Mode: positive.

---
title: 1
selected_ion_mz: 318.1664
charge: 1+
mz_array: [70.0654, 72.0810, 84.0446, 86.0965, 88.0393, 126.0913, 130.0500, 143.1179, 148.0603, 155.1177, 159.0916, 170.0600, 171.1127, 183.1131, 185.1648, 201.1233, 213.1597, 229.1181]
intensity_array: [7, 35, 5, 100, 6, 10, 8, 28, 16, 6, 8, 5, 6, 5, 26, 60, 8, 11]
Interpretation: Ion C13H24N3O6+, likely [M+H]+ of C13H23N3O6; structure open. Observed at 34 s.
Peak formulas, by exact mass: m/z 70.0654 C4H8N+; m/z 72.0810 C4H10N+; m/z 84.0446 C4H6NO+; m/z 86.0965 C5H12N+; m/z 88.0393 C3H6NO2+; m/z 126.0913 C7H12NO+; m/z 130.0500 C5H8NO3+; m/z 143.1179 C7H15N2O+; m/z 148.0603 C5H10NO4+; m/z 155.1177 C8H15N2O+; m/z 159.0916 C10H11N2+; m/z 170.0600 C11H8NO+; m/z 171.1127 C8H15N2O2+; m/z 183.1131 C9H15N2O2+; m/z 185.1648 C10H21N2O+; m/z 201.1233 C9H17N2O3+; m/z 213.1597 C11H21N2O2+; m/z 229.1181 C10H17N2O4+ loss of C3H7NO2

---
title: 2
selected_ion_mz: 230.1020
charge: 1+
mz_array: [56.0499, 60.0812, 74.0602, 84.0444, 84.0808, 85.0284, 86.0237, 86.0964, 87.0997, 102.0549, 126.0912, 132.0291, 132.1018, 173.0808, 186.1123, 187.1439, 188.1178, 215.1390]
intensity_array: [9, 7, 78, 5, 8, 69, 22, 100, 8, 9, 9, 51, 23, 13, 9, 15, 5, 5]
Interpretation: Composition C10H16NO5+; not identified further. Observed at 34 s.
Peak formulas, by exact mass: m/z 56.0499 C3H6N+; m/z 60.0812 C3H10N+; m/z 74.0602 C3H8NO+; m/z 84.0444 C4H6NO+; m/z 84.0808 C5H10N+; m/z 85.0284 C4H5O2+; m/z 86.0237 C3H4NO2+; m/z 86.0964 C5H12N+; m/z 102.0549 C4H8NO2+; m/z 126.0912 C7H12NO+; m/z 132.0291 C4H6NO4+ loss of C6H10O; m/z 132.1018 C6H14NO2+ loss of C4H2O3; m/z 173.0808 C8H13O4+ loss of C2H3NO; m/z 186.1123 C9H16NO3+ loss of CO2
Chance of each structure for C10H15NO5 [M+H]+: CCCC=CC(=O)NC(CC(=O)O)C(=O)O (in silico), p=0.12; not listed, p=0.88

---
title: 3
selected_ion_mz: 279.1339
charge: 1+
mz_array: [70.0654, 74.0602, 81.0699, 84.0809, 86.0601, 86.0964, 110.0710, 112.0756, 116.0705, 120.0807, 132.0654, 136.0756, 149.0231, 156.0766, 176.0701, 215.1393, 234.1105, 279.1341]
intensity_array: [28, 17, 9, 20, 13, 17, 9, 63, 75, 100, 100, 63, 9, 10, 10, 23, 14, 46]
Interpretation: Ion C14H19N2O4+, likely [M+H]+ of C14H18N2O4; structure open. Likely class: Carboxylic acids and derivatives. Observed at 34 s.
Peak formulas, by exact mass: m/z 70.0654 C4H8N+; m/z 74.0602 C3H8NO+; m/z 81.0699 C6H9+; m/z 84.0809 C5H10N+; m/z 86.0601 C4H8NO+; m/z 86.0964 C5H12N+; m/z 112.0756 C6H10NO+; m/z 116.0705 C5H10NO2+; m/z 120.0807 C8H10N+; m/z 132.0654 C5H10NO3+; m/z 136.0756 C8H10NO+; m/z 149.0231 C8H5O3+; m/z 176.0701 C10H10NO2+; m/z 279.1341 C14H19N2O4+ precursor
Chance of each structure for C14H18N2O4 [M+H]+: NC(Cc1ccccc1)C(=O)N1CC(O)CC1C(=O)O, p=0.39; not listed, p=0.61

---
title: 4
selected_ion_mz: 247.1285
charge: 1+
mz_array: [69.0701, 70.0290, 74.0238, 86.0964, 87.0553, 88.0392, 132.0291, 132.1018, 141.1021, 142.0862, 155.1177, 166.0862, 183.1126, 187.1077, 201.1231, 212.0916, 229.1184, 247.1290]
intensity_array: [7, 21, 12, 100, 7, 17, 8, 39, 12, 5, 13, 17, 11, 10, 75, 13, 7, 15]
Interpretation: Ion C10H19N2O5+, likely [M+H]+ of C10H18N2O5; structure open. Observed at 35 s.
Peak formulas, by exact mass: m/z 69.0701 C5H9+; m/z 70.0290 C3H4NO+; m/z 74.0238 C2H4NO2+; m/z 86.0964 C5H12N+; m/z 87.0553 C3H7N2O+; m/z 88.0392 C3H6NO2+; m/z 132.0291 C4H6NO4+; m/z 132.1018 C6H14NO2+; m/z 141.1021 C7H13N2O+; m/z 142.0862 C7H12NO2+; m/z 155.1177 C8H15N2O+ loss of C2H4O4; m/z 166.0862 C9H12NO2+ loss of CH7NO3; m/z 183.1126 C9H15N2O2+ loss of CH2O2 + H2O; m/z 187.1077 C8H15N2O3+ loss of C2H4O2; m/z 201.1231 C9H17N2O3+ loss of CH2O2; m/z 212.0916 C10H14NO4+ loss of H2O + NH3; m/z 229.1184 C10H17N2O4+ loss of H2O; m/z 247.1290 C10H19N2O5+ precursor
Chance of each structure for C10H18N2O5 [M+H]+: beta-Aspartylleucine, CC(C)CC(NC(=O)CC(N)C(=O)O)C(=O)O, p=0.43; Asp-Ile, CCC(C)C(NC(=O)C(N)CC(=O)O)C(=O)O, p=0.03; not listed, p=0.54

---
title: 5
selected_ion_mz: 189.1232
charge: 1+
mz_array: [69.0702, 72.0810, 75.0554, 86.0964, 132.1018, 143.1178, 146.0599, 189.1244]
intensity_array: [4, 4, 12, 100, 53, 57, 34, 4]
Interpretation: Composition C8H17N2O3+; not identified further. Likely class: Carboxylic acids and derivatives. Observed at 36 s.
Peak formulas, by exact mass: m/z 69.0702 C5H9+; m/z 72.0810 C4H10N+; m/z 75.0554 C2H7N2O+; m/z 86.0964 C5H12N+; m/z 132.1018 C6H14NO2+ loss of C2H3NO; m/z 143.1178 C7H15N2O+ loss of CH2O2; m/z 189.1244 C8H17N2O3+ precursor

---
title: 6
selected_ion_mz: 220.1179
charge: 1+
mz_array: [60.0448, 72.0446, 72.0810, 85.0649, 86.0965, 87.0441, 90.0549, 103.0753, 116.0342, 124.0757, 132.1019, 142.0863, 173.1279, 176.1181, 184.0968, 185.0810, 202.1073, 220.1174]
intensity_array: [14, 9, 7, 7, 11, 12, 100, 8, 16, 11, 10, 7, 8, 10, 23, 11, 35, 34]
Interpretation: Composition C9H18NO5+; not identified further. Observed at 37 s.
Peak formulas, by exact mass: m/z 60.0448 C2H6NO+; m/z 72.0446 C3H6NO+; m/z 72.0810 C4H10N+; m/z 85.0649 C5H9O+; m/z 86.0965 C5H12N+; m/z 87.0441 C4H7O2+; m/z 90.0549 C3H8NO2+; m/z 103.0753 C5H11O2+; m/z 116.0342 C4H6NO3+; m/z 124.0757 C7H10NO+ loss of C2H8O4; m/z 132.1019 C6H14NO2+ loss of C3H4O3; m/z 142.0863 C7H12NO2+ loss of C2H6O3; m/z 184.0968 C9H14NO3+ loss of 2 H2O; m/z 185.0810 C9H13O4+ loss of H2O + NH3; m/z 202.1073 C9H16NO4+ loss of H2O; m/z 220.1174 C9H18NO5+ precursor

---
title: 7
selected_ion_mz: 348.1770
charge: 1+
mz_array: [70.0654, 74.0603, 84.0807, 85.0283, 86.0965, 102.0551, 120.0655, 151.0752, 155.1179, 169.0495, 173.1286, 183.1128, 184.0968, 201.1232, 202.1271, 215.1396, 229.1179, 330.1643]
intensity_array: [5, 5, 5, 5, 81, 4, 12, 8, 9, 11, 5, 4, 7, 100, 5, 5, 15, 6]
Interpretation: Ion C14H26N3O7+, likely [M+H]+ of C14H25N3O7; structure open. Observed at 39 s.
Peak formulas, by exact mass: m/z 70.0654 C4H8N+; m/z 74.0603 C3H8NO+; m/z 84.0807 C5H10N+; m/z 85.0283 C4H5O2+; m/z 86.0965 C5H12N+; m/z 102.0551 C4H8NO2+; m/z 120.0655 C4H10NO3+; m/z 151.0752 C9H11O2+; m/z 155.1179 C8H15N2O+; m/z 169.0495 C8H9O4+; m/z 173.1286 C8H17N2O2+; m/z 183.1128 C9H15N2O2+; m/z 184.0968 C9H14NO3+; m/z 201.1232 C9H17N2O3+; m/z 215.1396 C10H19N2O3+; m/z 229.1179 C10H17N2O4+
Chance of each structure for C14H25N3O7 [M+H]+: Asp-Leu-Thr, CC(C)CC(NC(=O)C(N)CC(=O)O)C(=O)NC(C(=O)O)C(C)O, p=0.20; Asp-Ile-Thr, CCC(C)C(NC(=O)C(N)CC(=O)O)C(=O)NC(C(=O)O)C(C)O, p=0.13; not listed, p=0.67

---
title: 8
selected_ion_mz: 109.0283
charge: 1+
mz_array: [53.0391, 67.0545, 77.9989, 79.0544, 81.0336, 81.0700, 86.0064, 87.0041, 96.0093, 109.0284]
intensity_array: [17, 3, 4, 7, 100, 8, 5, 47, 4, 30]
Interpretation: Composition C6H5O2+; not identified further. Observed at 40 s.
Peak formulas, by exact mass: m/z 53.0391 C4H5+ loss of C2O2; m/z 81.0336 C5H5O+ loss of CO; m/z 109.0284 C6H5O2+ precursor
Chance of each structure: 1,4-benzoquinone, O=C1C=CC(=O)C=C1 as [M+H]+, p=0.27; 5-Hydroxymethyl-2-furancarboxaldehyde, O=Cc1ccc(CO)o1 as [M+H-H2O]+, p=0.10; 1,2-Benzoquinone, O=C1C=CC=CC1=O as [M+H]+, p=0.06; not listed, p=0.57

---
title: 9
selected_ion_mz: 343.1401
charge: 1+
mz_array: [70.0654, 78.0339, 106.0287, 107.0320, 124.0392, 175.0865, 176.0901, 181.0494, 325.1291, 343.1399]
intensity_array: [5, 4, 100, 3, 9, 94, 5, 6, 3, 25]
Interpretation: Ion C17H19N4O4+, likely [M+H]+ of C17H18N4O4; structure open. Observed at 40 s.
Peak formulas, by exact mass: m/z 70.0654 C4H8N+; m/z 78.0339 C5H4N+; m/z 106.0287 C6H4NO+; m/z 124.0392 C6H6NO2+; m/z 175.0865 C10H11N2O+; m/z 181.0494 C9H9O4+; m/z 343.1399 C17H19N4O4+ precursor
Chance of each structure for C17H18N4O4 [M+H]+: 2,5-bis(pyridine-3-carbonylamino)pentanoic acid, O=C(NCCCC(NC(=O)c1cccnc1)C(=O)O)c1cccnc1, p=0.53; not listed, p=0.47

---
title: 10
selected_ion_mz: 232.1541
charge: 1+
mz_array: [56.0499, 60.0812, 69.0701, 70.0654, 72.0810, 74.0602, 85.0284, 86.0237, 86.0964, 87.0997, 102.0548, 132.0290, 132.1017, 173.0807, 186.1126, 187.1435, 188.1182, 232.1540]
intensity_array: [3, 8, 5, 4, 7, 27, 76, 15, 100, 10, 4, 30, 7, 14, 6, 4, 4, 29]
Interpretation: Level 3: CAR 4:0 | C11H21NO4 | [M+H]+. Observed at 41 s.
Peak formulas, by exact mass: m/z 60.0812 C3H10N+; m/z 69.0701 C5H9+; m/z 72.0810 C4H10N+; m/z 74.0602 C3H8NO+; m/z 85.0284 C4H5O2+; m/z 86.0237 C3H4NO2+; m/z 86.0964 C5H12N+; m/z 102.0548 C4H8NO2+; m/z 132.0290 C4H6NO4+; m/z 132.1017 C6H14NO2+; m/z 173.0807 C8H13O4+ loss of C3H9N; m/z 186.1126 C9H16NO3+ loss of C2H6O; m/z 232.1540 C11H22NO4+ precursor

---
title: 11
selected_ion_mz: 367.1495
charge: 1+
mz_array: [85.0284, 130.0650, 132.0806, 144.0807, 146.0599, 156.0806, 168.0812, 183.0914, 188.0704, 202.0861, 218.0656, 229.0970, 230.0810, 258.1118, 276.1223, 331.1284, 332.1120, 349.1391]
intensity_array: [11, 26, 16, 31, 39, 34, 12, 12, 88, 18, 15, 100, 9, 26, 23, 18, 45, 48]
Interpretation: [M+H]+ of C17H22N2O7. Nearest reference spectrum 1-beta-D-Glucopyranosyl-L-tryptophan, NC(Cc1cn(C2OC(CO)C(O)C(O)C2O)c2ccccc12)C(=O)O; the fit is partial, so an isomer is as likely. Compound class: Nucleosides, nucleotides, and analogues > Nucleoside and nucleotide analogues. Observed at 41 s.
Peak formulas, by exact mass: m/z 85.0284 C4H5O2+; m/z 130.0650 C9H8N+; m/z 132.0806 C9H10N+; m/z 144.0807 C10H10N+; m/z 146.0599 C9H8NO+; m/z 156.0806 C11H10N+; m/z 168.0812 C12H10N+; m/z 183.0914 C12H11N2+; m/z 188.0704 C11H10NO2+; m/z 202.0861 C12H12NO2+; m/z 218.0656 C8H12NO6+; m/z 229.0970 C13H13N2O2+; m/z 230.0810 C13H12NO3+; m/z 258.1118 C15H16NO3+; m/z 276.1223 C15H18NO4+ loss of C2H5NO3; m/z 332.1120 C17H18NO6+ loss of H2O + NH3

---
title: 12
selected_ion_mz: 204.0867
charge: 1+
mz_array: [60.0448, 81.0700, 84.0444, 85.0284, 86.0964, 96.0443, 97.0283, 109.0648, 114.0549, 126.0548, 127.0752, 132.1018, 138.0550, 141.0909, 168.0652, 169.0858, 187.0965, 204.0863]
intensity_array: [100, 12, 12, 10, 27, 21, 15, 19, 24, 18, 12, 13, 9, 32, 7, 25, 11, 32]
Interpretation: Composition C8H14NO5+; not identified further. Observed at 41 s.
Peak formulas, by exact mass: m/z 60.0448 C2H6NO+; m/z 81.0700 C6H9+; m/z 84.0444 C4H6NO+; m/z 85.0284 C4H5O2+; m/z 86.0964 C5H12N+; m/z 96.0443 C5H6NO+; m/z 97.0283 C5H5O2+; m/z 109.0648 C7H9O+ loss of CH5NO4; m/z 114.0549 C5H8NO2+ loss of C3H6O3; m/z 126.0548 C6H8NO2+ loss of C2H6O3; m/z 127.0752 C7H11O2+ loss of CH3NO3; m/z 132.1018 C6H14NO2+ loss of C2O3; m/z 138.0550 C7H8NO2+ loss of CH6O3; m/z 168.0652 C8H10NO3+ loss of 2 H2O; m/z 204.0863 C8H14NO5+ precursor

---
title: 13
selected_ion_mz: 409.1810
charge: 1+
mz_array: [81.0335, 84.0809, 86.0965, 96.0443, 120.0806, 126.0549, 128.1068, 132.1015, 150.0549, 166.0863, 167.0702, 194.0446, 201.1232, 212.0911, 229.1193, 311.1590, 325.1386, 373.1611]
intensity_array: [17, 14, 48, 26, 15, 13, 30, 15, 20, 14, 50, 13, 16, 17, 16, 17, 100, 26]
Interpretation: Ion C16H29N2O10+, likely [M+H]+ of C16H28N2O10; structure open. Likely class: Carboxylic acids and derivatives. Observed at 41 s.
Peak formulas, by exact mass: m/z 81.0335 C5H5O+; m/z 84.0809 C5H10N+; m/z 86.0965 C5H12N+; m/z 96.0443 C5H6NO+; m/z 120.0806 C8H10N+; m/z 126.0549 C6H8NO2+; m/z 128.1068 C7H14NO+; m/z 132.1015 C6H14NO2+; m/z 150.0549 C8H8NO2+; m/z 166.0863 C9H12NO2+; m/z 167.0702 C9H11O3+; m/z 194.0446 C9H8NO4+; m/z 201.1232 C9H17N2O3+; m/z 212.0911 C10H14NO4+; m/z 311.1590 C15H23N2O5+ loss of CH6O5; m/z 325.1386 C15H21N2O6+ loss of CH8O4; m/z 373.1611 C16H25N2O8+ loss of 2 H2O

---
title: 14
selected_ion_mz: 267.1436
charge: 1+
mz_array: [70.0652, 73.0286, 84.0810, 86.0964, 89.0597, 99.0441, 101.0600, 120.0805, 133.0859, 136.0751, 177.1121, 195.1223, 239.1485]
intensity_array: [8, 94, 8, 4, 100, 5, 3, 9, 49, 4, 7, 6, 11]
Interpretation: Ion C11H23O7+, likely [M+H]+ of C11H22O7; structure open. Likely class: Carboxylic acids and derivatives. Observed at 42 s.
Peak formulas, by exact mass: m/z 73.0286 C3H5O2+; m/z 89.0597 C4H9O2+; m/z 99.0441 C5H7O2+; m/z 133.0859 C6H13O3+; m/z 177.1121 C8H17O4+ loss of C3H6O3; m/z 195.1223 C8H19O5+ loss of C3H4O2; m/z 239.1485 C10H23O6+ loss of CO
Chance of each structure for C11H22O7 [M+H]+: O=COCCOCCOCCOCCOCCO (in silico), p=0.22; not listed, p=0.78

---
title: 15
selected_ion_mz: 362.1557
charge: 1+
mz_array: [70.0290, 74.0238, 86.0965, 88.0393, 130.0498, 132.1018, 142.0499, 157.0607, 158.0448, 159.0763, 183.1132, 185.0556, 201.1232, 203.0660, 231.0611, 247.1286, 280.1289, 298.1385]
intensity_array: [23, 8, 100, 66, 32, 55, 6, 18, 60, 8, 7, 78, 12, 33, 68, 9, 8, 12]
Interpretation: Ion C14H24N3O8+, likely [M+H]+ of C14H23N3O8; structure open. Likely class: Polypeptides. Observed at 44 s.
Peak formulas, by exact mass: m/z 70.0290 C3H4NO+; m/z 74.0238 C2H4NO2+; m/z 86.0965 C5H12N+; m/z 88.0393 C3H6NO2+; m/z 130.0498 C5H8NO3+; m/z 132.1018 C6H14NO2+; m/z 142.0499 C6H8NO3+; m/z 157.0607 C6H9N2O3+; m/z 158.0448 C6H8NO4+; m/z 159.0763 C6H11N2O3+; m/z 183.1132 C9H15N2O2+; m/z 185.0556 C7H9N2O4+; m/z 201.1232 C9H17N2O3+; m/z 203.0660 C7H11N2O5+; m/z 231.0611 C8H11N2O6+; m/z 247.1286 C10H19N2O5+; m/z 280.1289 C13H18N3O4+ loss of CH6O4; m/z 298.1385 C13H20N3O5+ loss of CH2O2 + H2O
Chance of each structure for C14H23N3O8 [M+H]+: Asp-Asp-Ile, CCC(C)C(NC(=O)C(CC(=O)O)NC(=O)C(N)CC(=O)O)C(=O)O, p=0.13; Asp-Asp-Leu, CC(C)CC(NC(=O)C(CC(=O)O)NC(=O)C(N)CC(=O)O)C(=O)O, p=0.11; not listed, p=0.76

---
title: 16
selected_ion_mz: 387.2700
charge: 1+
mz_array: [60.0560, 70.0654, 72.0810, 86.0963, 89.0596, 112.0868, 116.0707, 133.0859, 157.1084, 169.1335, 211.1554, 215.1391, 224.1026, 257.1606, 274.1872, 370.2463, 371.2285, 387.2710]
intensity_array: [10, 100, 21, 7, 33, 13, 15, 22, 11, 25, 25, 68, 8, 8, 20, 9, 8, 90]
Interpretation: Ion C17H35N6O4+, likely [M+H]+ of C17H34N6O4; structure open. Likely class: Polypeptides. Observed at 45 s.
Peak formulas, by exact mass: m/z 70.0654 C4H8N+; m/z 72.0810 C4H10N+; m/z 86.0963 C5H12N+; m/z 112.0868 C5H10N3+; m/z 116.0707 C5H10NO2+; m/z 157.1084 C6H13N4O+; m/z 169.1335 C9H17N2O+; m/z 211.1554 C10H19N4O+; m/z 215.1391 C10H19N2O3+; m/z 257.1606 C11H21N4O3+; m/z 274.1872 C11H24N5O3+; m/z 387.2710 C17H35N6O4+ precursor

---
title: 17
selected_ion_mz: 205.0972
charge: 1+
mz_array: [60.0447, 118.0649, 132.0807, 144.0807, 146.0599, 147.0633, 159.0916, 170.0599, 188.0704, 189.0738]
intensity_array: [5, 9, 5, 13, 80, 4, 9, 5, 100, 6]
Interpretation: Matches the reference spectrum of Tryptophan. Formula C11H12N2O2, ion [M+H]+, structure NC(Cc1c[nH]c2ccccc12)C(=O)O. Ambiguous: O=C(O)CNCc1c[nH]c2ccccc12 fits too. Compound class: Organoheterocyclic compounds / Indoles and derivatives. Observed at 45 s.
Peak formulas, by exact mass: m/z 118.0649 C8H8N+ loss of C3H5NO2; m/z 132.0807 C9H10N+ loss of C2H3NO2; m/z 144.0807 C10H10N+ loss of CH3NO2; m/z 146.0599 C9H8NO+ loss of C2H5NO; m/z 159.0916 C10H11N2+ loss of CH2O2; m/z 170.0599 C11H8NO+ loss of H2O + NH3; m/z 188.0704 C11H10NO2+ loss of NH3

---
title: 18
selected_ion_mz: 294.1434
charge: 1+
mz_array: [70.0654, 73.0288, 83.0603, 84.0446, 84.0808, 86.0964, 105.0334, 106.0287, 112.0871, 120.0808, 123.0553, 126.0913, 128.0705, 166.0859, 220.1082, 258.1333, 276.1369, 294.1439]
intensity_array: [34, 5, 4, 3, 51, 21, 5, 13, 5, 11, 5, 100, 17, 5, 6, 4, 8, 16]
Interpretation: Ion C14H20N3O4+, likely [M+H]+ of C14H19N3O4; structure open. Likely class: Carboxylic acids and derivatives. Observed at 50 s.
Peak formulas, by exact mass: m/z 70.0654 C4H8N+; m/z 73.0288 C3H5O2+; m/z 84.0808 C5H10N+; m/z 86.0964 C5H12N+; m/z 105.0334 C7H5O+; m/z 106.0287 C6H4NO+; m/z 112.0871 C5H10N3+; m/z 120.0808 C8H10N+; m/z 123.0553 C6H7N2O+; m/z 126.0913 C7H12NO+; m/z 128.0705 C6H10NO2+; m/z 166.0859 C9H12NO2+; m/z 220.1082 C11H14N3O2+ loss of C3H6O2; m/z 294.1439 C14H20N3O4+ precursor
Chance of each structure for C14H19N3O4 [M+H]+: CC(=O)NC(CCCCNC(=O)c1cccnc1)C(=O)O (in silico), p=0.12; CC(=O)NCCCCC(NC(=O)c1cccnc1)C(=O)O (in silico), p=0.07; not listed, p=0.81

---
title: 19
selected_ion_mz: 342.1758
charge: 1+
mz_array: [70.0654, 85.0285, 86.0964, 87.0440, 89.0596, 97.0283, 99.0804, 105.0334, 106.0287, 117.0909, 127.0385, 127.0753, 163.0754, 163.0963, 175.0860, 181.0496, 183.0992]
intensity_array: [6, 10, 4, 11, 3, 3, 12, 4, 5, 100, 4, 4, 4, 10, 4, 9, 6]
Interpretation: Ion C13H28NO9+, likely [M+NH4]+ of C13H24O9; structure open. Observed at 51 s.
Peak formulas, by exact mass: m/z 85.0285 C4H5O2+; m/z 87.0440 C4H7O2+; m/z 99.0804 C6H11O+; m/z 117.0909 C6H13O2+; m/z 163.0963 C7H15O4+; m/z 181.0496 C9H9O4+

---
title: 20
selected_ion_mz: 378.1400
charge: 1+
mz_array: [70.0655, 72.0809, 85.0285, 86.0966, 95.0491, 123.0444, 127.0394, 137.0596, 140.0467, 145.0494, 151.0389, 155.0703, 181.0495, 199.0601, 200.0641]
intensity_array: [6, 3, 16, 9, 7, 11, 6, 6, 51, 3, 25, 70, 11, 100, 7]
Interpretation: Composition C15H24NO10+; not identified further. Likely class: Tannins. Observed at 52 s.
Peak formulas, by exact mass: m/z 85.0285 C4H5O2+; m/z 95.0491 C6H7O+; m/z 123.0444 C7H7O2+; m/z 127.0394 C6H7O3+; m/z 137.0596 C8H9O2+; m/z 140.0467 C7H8O3+•; m/z 151.0389 C8H7O3+; m/z 155.0703 C8H11O3+; m/z 181.0495 C9H9O4+; m/z 199.0601 C9H11O5+

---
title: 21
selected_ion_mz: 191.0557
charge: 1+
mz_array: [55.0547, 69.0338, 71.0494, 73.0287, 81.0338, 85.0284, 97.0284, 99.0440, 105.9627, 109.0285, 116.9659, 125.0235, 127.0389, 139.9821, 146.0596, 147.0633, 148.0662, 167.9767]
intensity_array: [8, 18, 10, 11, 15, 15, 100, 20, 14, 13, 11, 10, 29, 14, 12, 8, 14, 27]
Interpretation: Composition C7H11O6+; not identified further. Observed at 52 s.
Peak formulas, by exact mass: m/z 55.0547 C4H7+; m/z 69.0338 C4H5O+; m/z 71.0494 C4H7O+; m/z 73.0287 C3H5O2+; m/z 81.0338 C5H5O+; m/z 85.0284 C4H5O2+; m/z 97.0284 C5H5O2+ loss of C2H6O4; m/z 99.0440 C5H7O2+ loss of C2H4O4; m/z 109.0285 C6H5O2+ loss of CH6O4; m/z 125.0235 C6H5O3+ loss of CH6O3; m/z 127.0389 C6H7O3+ loss of CH2O2 + H2O

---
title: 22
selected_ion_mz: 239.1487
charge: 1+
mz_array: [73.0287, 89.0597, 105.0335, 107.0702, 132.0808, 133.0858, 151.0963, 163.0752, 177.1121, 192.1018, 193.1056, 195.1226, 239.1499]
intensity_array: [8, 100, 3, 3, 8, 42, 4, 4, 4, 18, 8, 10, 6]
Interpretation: Composition C10H23O6+; not identified further. Likely class: Organooxygen compounds. Possibly formed in the source. Observed at 53 s.
Peak formulas, by exact mass: m/z 73.0287 C3H5O2+; m/z 89.0597 C4H9O2+; m/z 133.0858 C6H13O3+; m/z 195.1226 C8H19O5+ loss of C2H4O; m/z 239.1499 C10H23O6+ precursor

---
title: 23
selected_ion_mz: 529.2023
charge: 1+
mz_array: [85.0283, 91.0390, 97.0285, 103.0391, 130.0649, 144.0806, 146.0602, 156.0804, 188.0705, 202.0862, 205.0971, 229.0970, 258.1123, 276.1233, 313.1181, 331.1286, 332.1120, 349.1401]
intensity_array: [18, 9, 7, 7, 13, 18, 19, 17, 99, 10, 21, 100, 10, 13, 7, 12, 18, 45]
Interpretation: Ion C23H33N2O12+, likely [M+H]+ of C23H32N2O12; structure open. Observed at 53 s.
Peak formulas, by exact mass: m/z 85.0283 C4H5O2+; m/z 91.0390 C3H7O3+; m/z 97.0285 C5H5O2+; m/z 103.0391 C4H7O3+; m/z 130.0649 C9H8N+; m/z 144.0806 C10H10N+; m/z 146.0602 C9H8NO+; m/z 156.0804 C11H10N+; m/z 188.0705 C11H10NO2+; m/z 202.0862 C12H12NO2+; m/z 205.0971 C11H13N2O2+; m/z 229.0970 C13H13N2O2+; m/z 258.1123 C15H16NO3+; m/z 276.1233 C15H18NO4+; m/z 331.1286 C17H19N2O5+; m/z 332.1120 C17H18NO6+; m/z 349.1401 C17H21N2O6+

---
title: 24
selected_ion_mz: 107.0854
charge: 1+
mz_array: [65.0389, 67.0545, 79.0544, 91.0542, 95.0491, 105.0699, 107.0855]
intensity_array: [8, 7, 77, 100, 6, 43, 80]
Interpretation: Composition C8H11+; not identified further. Observed at 56 s.
Peak formulas, by exact mass: m/z 65.0389 C5H5+ loss of C3H6; m/z 67.0545 C5H7+ loss of C3H4; m/z 79.0544 C6H7+ loss of C2H4; m/z 91.0542 C7H7+ loss of CH4; m/z 107.0855 C8H11+ precursor

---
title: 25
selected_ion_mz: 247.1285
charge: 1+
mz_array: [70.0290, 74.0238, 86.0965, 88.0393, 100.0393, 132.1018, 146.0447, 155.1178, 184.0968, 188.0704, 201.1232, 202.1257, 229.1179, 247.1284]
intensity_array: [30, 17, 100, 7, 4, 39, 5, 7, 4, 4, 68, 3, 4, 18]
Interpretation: Composition C10H19N2O5+; not identified further. Observed at 56 s.
Peak formulas, by exact mass: m/z 70.0290 C3H4NO+; m/z 74.0238 C2H4NO2+; m/z 86.0965 C5H12N+; m/z 88.0393 C3H6NO2+; m/z 132.1018 C6H14NO2+; m/z 146.0447 C5H8NO4+; m/z 155.1178 C8H15N2O+ loss of C2H4O4; m/z 201.1232 C9H17N2O3+ loss of CH2O2; m/z 229.1179 C10H17N2O4+ loss of H2O; m/z 247.1284 C10H19N2O5+ precursor

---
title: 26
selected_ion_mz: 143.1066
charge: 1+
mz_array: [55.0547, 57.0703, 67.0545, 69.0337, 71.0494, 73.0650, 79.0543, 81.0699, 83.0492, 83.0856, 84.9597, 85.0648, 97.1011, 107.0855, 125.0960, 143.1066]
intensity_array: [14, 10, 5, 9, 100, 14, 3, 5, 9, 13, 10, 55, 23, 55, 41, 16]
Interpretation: Composition C8H15O2+; not identified further. Observed at 57 s.
Peak formulas, by exact mass: m/z 55.0547 C4H7+ loss of C4H8O2; m/z 57.0703 C4H9+ loss of C4H6O2; m/z 67.0545 C5H7+ loss of C3H8O2; m/z 69.0337 C4H5O+ loss of C4H10O; m/z 71.0494 C4H7O+ loss of C4H8O; m/z 73.0650 C4H9O+ loss of C4H6O; m/z 81.0699 C6H9+ loss of C2H6O2; m/z 83.0492 C5H7O+ loss of C3H8O; m/z 83.0856 C6H11+ loss of C2H4O2; m/z 85.0648 C5H9O+ loss of C3H6O; m/z 97.1011 C7H13+ loss of CH2O2; m/z 107.0855 C8H11+ loss of 2 H2O; m/z 125.0960 C8H13O+ loss of H2O; m/z 143.1066 C8H15O2+ precursor

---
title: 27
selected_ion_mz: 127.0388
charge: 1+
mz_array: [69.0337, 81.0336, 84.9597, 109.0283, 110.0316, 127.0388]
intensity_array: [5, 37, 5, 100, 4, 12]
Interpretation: Composition C6H7O3+; not identified further. Observed at 57 s.
Peak formulas, by exact mass: m/z 69.0337 C4H5O+ loss of C2H2O2; m/z 81.0336 C5H5O+ loss of CH2O2; m/z 109.0283 C6H5O2+ loss of H2O; m/z 127.0388 C6H7O3+ precursor

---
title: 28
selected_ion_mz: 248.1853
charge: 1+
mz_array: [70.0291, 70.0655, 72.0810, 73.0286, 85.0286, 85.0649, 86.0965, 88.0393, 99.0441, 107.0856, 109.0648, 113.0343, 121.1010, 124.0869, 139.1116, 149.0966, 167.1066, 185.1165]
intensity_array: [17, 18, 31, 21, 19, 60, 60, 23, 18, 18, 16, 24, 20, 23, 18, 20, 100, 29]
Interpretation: Composition C12H26NO4+; not identified further. Observed at 61 s.
Peak formulas, by exact mass: m/z 73.0286 C3H5O2+; m/z 85.0286 C4H5O2+; m/z 85.0649 C5H9O+; m/z 99.0441 C5H7O2+; m/z 107.0856 C8H11+; m/z 109.0648 C7H9O+; m/z 121.1010 C9H13+; m/z 139.1116 C9H15O+; m/z 149.0966 C10H13O+ loss of C2H13NO3; m/z 167.1066 C10H15O2+ loss of C2H11NO2; m/z 185.1165 C10H17O3+ loss of C2H9NO

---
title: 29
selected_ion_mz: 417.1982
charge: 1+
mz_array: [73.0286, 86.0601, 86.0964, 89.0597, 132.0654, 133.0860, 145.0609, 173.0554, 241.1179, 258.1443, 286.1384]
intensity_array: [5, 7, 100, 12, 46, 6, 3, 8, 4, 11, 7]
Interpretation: Ion C17H29N4O8+, likely [M+H]+ of C17H28N4O8; structure open. Likely class: Carboxylic acids and derivatives. Observed at 61 s.
Peak formulas, by exact mass: m/z 73.0286 C3H5O2+; m/z 86.0601 C4H8NO+; m/z 86.0964 C5H12N+; m/z 89.0597 C4H9O2+; m/z 132.0654 C5H10NO3+; m/z 133.0860 C6H13O3+; m/z 173.0554 C6H9N2O4+; m/z 258.1443 C11H20N3O4+
Chance of each structure for C17H28N4O8 [M+H]+: CCC(C)C(NC(=O)C(CC(=O)O)NC(=O)CN)C(=O)N1CC(O)CC1C(=O)O (in silico), p=0.15; CC(C)CC(NC(=O)C(CC(=O)O)NC(=O)CN)C(=O)N1CC(O)CC1C(=O)O (in silico), p=0.04; not listed, p=0.81

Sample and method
Source given for the study: environmental samples
Instrument: Q Exactive
Preparation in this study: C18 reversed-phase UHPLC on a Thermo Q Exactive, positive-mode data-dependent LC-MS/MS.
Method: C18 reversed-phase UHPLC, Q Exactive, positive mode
Project: EMP 500 Metabolomics
